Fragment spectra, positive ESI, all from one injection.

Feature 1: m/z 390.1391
57.0710 65 (C4H9+)
71.0866 134 (C5H11+)
73.0658 111 (C4H9O+)
101.0605 223 (C5H9O2+)
115.0758 39
123.0447 42 (C7H7O2+)
133.0289 49 (C8H5O2+)
143.0706 189
149.0235 1000 (C8H5O3+)
151.0391 111 (C8H7O3+)
167.0341 517 (C8H7O4+)
168.0376 44
177.0186 98 (C9H5O4+)
195.0293 358 (C9H7O5+)
Which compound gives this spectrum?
Likely formula C16H20O10 ([M+NH4]+, ion C16H24NO10+). Estimated probability 0.95. tR 3.1 min.

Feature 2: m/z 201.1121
60.0455 90
73.0658 642 (C4H9O+)
83.0499 228 (C5H7O+)
85.0292 244 (C4H5O2+)
86.0608 141
101.0240 309 (C4H5O3+)
101.0604 613 (C5H9O2+)
111.0445 514 (C6H7O2+ (loss of C4H10O2))
113.0601 116 (C6H9O2+ (loss of C4H8O2))
129.0551 1000 (C6H9O3+ (loss of C4H8O))
139.0756 172 (C8H11O2+ (loss of C2H6O2))
141.0913 529 (C8H13O2+ (loss of C2H4O2))
154.0863 94
201.1127 425 (C10H17O4+ precursor)
What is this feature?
Ion formula C10H17O4+; adduct and structure open. Estimated probability 0.97. tR 3.1 min.

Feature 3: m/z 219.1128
88.0401 72 (C3H6NO2+)
103.0396 112
115.0758 56 (C6H11O2+)
129.0551 60
133.0322 51
146.0273 62
159.0918 897 (C10H11N2+ (loss of C2H4O2))
160.0758 1000 (C10H10NO+ (loss of C2H5NO))
161.0792 117
174.0585 359
177.1025 791 (C10H13N2O+ (loss of C2H2O))
178.1061 77
201.1024 281 (C12H13N2O+ (loss of H2O))
219.1129 230 (C12H15N2O2+ precursor)
Identity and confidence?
Likely formula C12H14N2O2 ([M+H]+, ion C12H15N2O2+). Estimated probability 0.93. tR 3.2 min.

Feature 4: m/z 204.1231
60.0455 173 (C2H6NO+)
73.0658 136 (C4H9O+)
85.0292 137 (C4H5O2+)
98.0608 239 (C5H8NO+)
100.0764 70 (C5H10NO+)
101.0240 68 (C4H5O3+)
102.0557 57 (C4H8NO2+)
120.0812 64 (C8H10N+ (loss of CH8O4))
129.0551 67 (C6H9O3+ (loss of C3H9NO))
136.0760 55 (C8H10NO+ (loss of CH8O3))
144.0658 1000 (C6H10NO3+ (loss of C3H8O))
145.0693 72
153.0503 53
164.0706 106
What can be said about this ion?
Ion formula C9H18NO4+; adduct and structure open. Estimated probability 0.99. tR 3.2 min.

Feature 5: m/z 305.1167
73.0658 104 (C4H9O+)
86.0972 279 (C5H12N+)
100.0222 114 (C4H6NS+)
114.0917 64 (C6H12NO+)
132.1023 271 (C6H14NO2+)
143.0706 193
146.0273 279 (C5H8NO2S+)
172.0792 212 (C8H14NOS+)
183.0916 57
213.1059 505 (C10H17N2OS+ (loss of C2H4O4))
214.1089 62
259.1112 1000 (C11H19N2O3S+ (loss of CH2O2))
260.1143 137
305.1168 62 (C12H21N2O5S+ precursor)
What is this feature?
Likely formula C12H20N2O5S ([M+H]+, ion C12H21N2O5S+). Likely class: Carboxylic acids and derivatives. Estimated probability 0.98. tR 3.3 min.

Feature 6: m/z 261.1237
71.0502 29
73.0658 58 (C4H9O+)
86.0609 339 (C4H8NO+)
101.0605 30
114.0554 133 (C5H8NO2+)
120.0813 1000 (C8H10N+)
121.0847 88
125.0238 112 (C6H5O3+)
170.0691 46
187.1234 32
215.1181 78 (C13H15N2O+ (loss of CH2O2))
233.1285 71 (C13H17N2O2+ (loss of CO))
243.1116 22
261.1235 833 (C14H17N2O3+ precursor)
Which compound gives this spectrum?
Ion formula C14H17N2O3+; adduct and structure open. Estimated probability 1.00. tR 3.4 min.

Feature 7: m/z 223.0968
57.0346 262 (C3H5O+)
60.0455 106
73.0658 86 (C4H9O+)
75.0450 456 (C3H7O2+)
103.0397 104 (C4H7O3+)
103.0549 208 (C8H7+)
107.0498 96 (C7H7O+)
111.9848 164
121.0288 145 (C7H5O2+)
121.0652 1000 (C8H9O+)
122.0686 90
131.0495 172 (C9H7O+ (loss of C3H8O3))
177.0404 178
223.0958 211 (C12H15O4+ precursor)
Best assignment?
Likely formula C12H14O4 ([M+H]+, ion C12H15O4+). Estimated probability 0.93. tR 3.6 min.
Candidates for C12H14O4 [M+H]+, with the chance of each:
  CCC(=O)OCC1COc2ccccc2O1 (in silico) 7%
  2-[[2-(oxiran-2-ylmethoxy)phenoxy]methyl]oxirane, c1ccc(OCC2CO2)c(OCC2CO2)c1 5%
  something else 88%

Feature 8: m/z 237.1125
62.0196 83
73.0658 1000 (C4H9O+)
91.0551 79 (C7H7+)
101.0604 263 (C5H9O2+)
107.0497 673 (C7H7O+)
113.0601 309 (C6H9O2+)
119.0495 254 (C8H7O+)
131.0707 330 (C6H11O3+)
137.0600 510 (C8H9O2+)
165.0549 97 (C9H9O3+ (loss of C4H8O))
178.9464 74
196.0952 77
201.0762 97
237.1120 218 (C13H17O4+ precursor)
Best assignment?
Likely formula C13H16O4 ([M+H]+, ion C13H17O4+). Estimated probability 0.93. tR 3.6 min.

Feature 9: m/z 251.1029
73.0658 241 (C4H9O+)
88.0401 543 (C3H6NO2+)
94.0659 535 (C6H8N+)
105.0375 455
121.0288 365 (C7H5O2+)
130.0503 324 (C5H8NO3+)
136.0761 863 (C8H10NO+)
143.0706 409
146.0602 1000 (C9H8NO+)
158.0448 407 (C6H8NO4+ (loss of C6H7N))
165.0547 374 (C9H9O3+ (loss of C3H6N2O))
174.0551 608 (C10H8NO2+ (loss of C2H7NO2))
182.0812 493 (C9H12NO3+ (loss of C3H3NO))
192.0658 464 (C10H10NO3+ (loss of C2H5NO))
Which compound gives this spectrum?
Likely formula C12H14N2O4 ([M+H]+, ion C12H15N2O4+). Estimated probability 0.98. tR 3.7 min.

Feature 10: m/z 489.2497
70.0662 150 (C4H8N+)
73.0659 43 (C4H9O+)
86.0974 34
107.0499 44 (C7H7O+)
115.0759 238 (C6H11O2+)
120.0813 86 (C8H10N+)
143.0708 33
151.0397 35
211.1447 81 (C11H19N2O2+)
217.1339 38
245.1286 1000 (C14H17N2O2+)
246.1321 150
301.0877 38
303.1222 34
Best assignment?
Ion formula C28H33N4O4+; adduct and structure open. Estimated probability 0.99. tR 3.7 min.

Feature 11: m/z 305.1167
73.0658 120 (C4H9O+)
86.0972 283 (C5H12N+)
100.0222 127 (C4H6NS+)
116.0710 86 (C5H10NO2+)
121.0652 88 (C8H9O+)
129.0552 134 (C6H9O3+)
132.1023 302 (C6H14NO2+)
143.0706 355
146.0273 288 (C5H8NO2S+)
172.0792 204 (C8H14NOS+)
183.0654 65 (C9H11O4+)
213.1058 431 (C10H17N2OS+ (loss of C2H4O4))
259.1111 1000 (C11H19N2O3S+ (loss of CH2O2))
260.1144 162
What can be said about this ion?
Likely formula C12H20N2O5S ([M+H]+, ion C12H21N2O5S+). Estimated probability 0.98. tR 3.9 min.

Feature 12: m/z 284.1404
70.0661 24
73.0658 25
116.0710 17
125.0712 17 (C6H9N2O+)
130.0657 1000 (C9H8N+ indolylmethyl (quinolinium))
131.0690 100
132.0812 73 (C9H10N+ (piece *Cc1c[nH]c2ccccc12))
143.0706 117
153.0659 52 (C7H9N2O2+ (piece *C1NC(=O)C2CCCN2C1=O))
159.0917 18 (C10H11N2+ tryptophan immonium)
169.0973 22
170.0600 20 (C11H8NO+)
239.1429 17
284.1394 87 (C16H18N3O2+ precursor)
What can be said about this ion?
C16H17N3O2, seen as [M+H]+. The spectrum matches cyclo(L-Trp-L-Pro), O=C1NC(Cc2c[nH]c3ccccc23)C(=O)N2CCCC12 (MSI level 2). tR 3.9 min.

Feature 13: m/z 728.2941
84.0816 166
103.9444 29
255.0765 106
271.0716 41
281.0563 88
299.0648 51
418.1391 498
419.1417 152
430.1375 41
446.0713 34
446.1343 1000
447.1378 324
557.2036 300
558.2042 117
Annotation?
Unknown. tR 4.1 min.

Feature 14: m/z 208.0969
73.0658 19
114.0554 24
120.0812 1000 (C8H10N+ phenylalanine immonium)
121.0846 95
131.0494 10 (C9H7O+ (loss of C2H7NO2))
148.0758 27
149.0598 23 (C9H9O2+ (piece *C(Cc1ccccc1)C(=O)O))
162.0913 155 (C10H12NO+ (loss of CH2O2))
163.0952 19
166.0863 429 (C9H12NO2+ (loss of C2H2O))
167.0899 48
What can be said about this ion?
Putatively N-acetylphenylalanine (C11H13NO3, [M+H]+): CC(=O)NC(Cc1ccccc1)C(=O)O. tR 4.2 min.

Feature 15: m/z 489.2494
70.0662 263 (C4H8N+)
73.0658 99 (C4H9O+)
101.0604 62 (C5H9O2+)
120.0812 150 (C8H10N+)
143.0707 286
151.0390 147 (C8H7O3+)
179.0343 56 (C9H7O4+)
189.0759 140
217.1334 58 (C13H17N2O+)
220.0642 123 (C14H8N2O+•)
238.0752 60
245.1286 1000 (C14H17N2O2+)
246.1315 165
301.0862 113 (C20H13O3+)
What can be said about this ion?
Ion formula C28H33N4O4+; adduct and structure open. Estimated probability 0.99. tR 4.2 min.

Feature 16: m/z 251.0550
73.0658 75
121.0289 176 (C7H5O2+)
131.0708 57
135.0808 48 (C9H11O+)
139.0758 66
143.0707 220
151.0390 44 (C8H7O3+)
155.0703 53
177.0549 1000 (C10H9O3+ (loss of C2H2O3))
178.0583 125
181.0862 99
187.0395 89 (C11H7O3+ (loss of CH2O2 + H2O))
205.0500 182 (C11H9O4+ (loss of CH2O2))
211.1443 72
What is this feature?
Likely formula C12H10O6 ([M+H]+, ion C12H11O6+). Estimated probability 0.97. tR 4.2 min.

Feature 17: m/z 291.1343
70.0662 107 (C4H8N+)
73.0658 72 (C4H9O+)
98.0608 1000 (C5H8NO+)
99.0640 56
101.0604 42 (C5H9O2+)
117.0551 41 (C5H9O3+)
120.0812 33
121.0288 35
126.0555 706 (C6H8NO2+)
127.0591 47
129.0551 40
143.0706 109
172.0970 44 (C8H14NO3+)
245.1278 63
Identity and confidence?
Likely formula C15H18N2O4 ([M+H]+, ion C15H19N2O4+). Estimated probability 0.93. tR 4.3 min.
Candidates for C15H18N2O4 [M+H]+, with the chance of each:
  O=CN1CCCC1C(=O)NC(Cc1ccccc1)C(=O)O (in silico) 13%
  O=C(CN1CCCC1=O)NC(Cc1ccccc1)C(=O)O 5%
  something else 82%

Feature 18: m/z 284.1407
70.0661 37
73.0658 29
130.0657 1000 (C9H8N+ indolylmethyl (quinolinium))
131.0690 99
132.0811 58 (C9H10N+ (piece *Cc1c[nH]c2ccccc12))
143.0706 106
153.0658 23 (C7H9N2O2+ (piece *C1NC(=O)C2CCCN2C1=O))
159.0918 26 (C10H11N2+ tryptophan immonium)
170.0601 106 (C11H8NO+)
173.0809 18
195.0633 19
239.1393 28
245.1282 21
284.1394 130 (C16H18N3O2+ precursor)
What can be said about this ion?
Putatively cyclo(L-Trp-L-Pro) (C16H17N3O2, [M+H]+): O=C1NC(Cc2c[nH]c3ccccc23)C(=O)N2CCCC12. tR 4.5 min.

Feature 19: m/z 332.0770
68.0505 228 (C4H6N+)
73.0658 120
107.0498 167 (C7H7O+)
120.0812 777 (C8H10N+)
143.0707 171
152.0344 679 (C7H6NO3+)
187.1234 97
215.1183 155
224.0706 294 (C14H10NO2+)
239.0578 334 (C14H9NO3+•)
252.0655 1000 (C15H10NO3+ (loss of CH4O4))
253.0690 180
270.0760 194 (C15H12NO4+ (loss of CH2O3))
314.0662 419 (C16H12NO6+ (loss of H2O))
Which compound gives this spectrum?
C16H14NO7+ fits the precursor and fragments; [M+H]+ of C16H13NO7. Structure not assigned. tR 4.5 min.

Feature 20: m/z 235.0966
73.0658 990 (C4H9O+)
95.0500 69 (C6H7O+)
101.0605 400 (C5H9O2+)
105.0380 93
107.0498 1000 (C7H7O+)
135.0445 578 (C8H7O2+)
151.0389 73 (C8H7O3+ (loss of C5H8O))
161.0962 80 (C11H13O+ (loss of C2H2O3))
163.0391 664 (C9H7O3+ (loss of C4H8O))
164.0425 77
181.0499 84 (C9H9O4+ (loss of C4H6))
191.0706 73 (C11H11O3+ (loss of C2H4O))
218.0271 324
235.0967 343 (C13H15O4+ precursor)
What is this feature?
Ion formula C13H15O4+; adduct and structure open. Estimated probability 0.98. tR 4.6 min.

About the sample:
Organism or sample type: Fusarium fujikuroi
MS platform: Q Exactive
Run details: medium: high-nitrogen ICI medium (60 mM NH4NO3); material: culture extract; treatment: conditioned medium of R. solanacearum GMI1000 (ralsolamycin producer)
Title: Fusarium
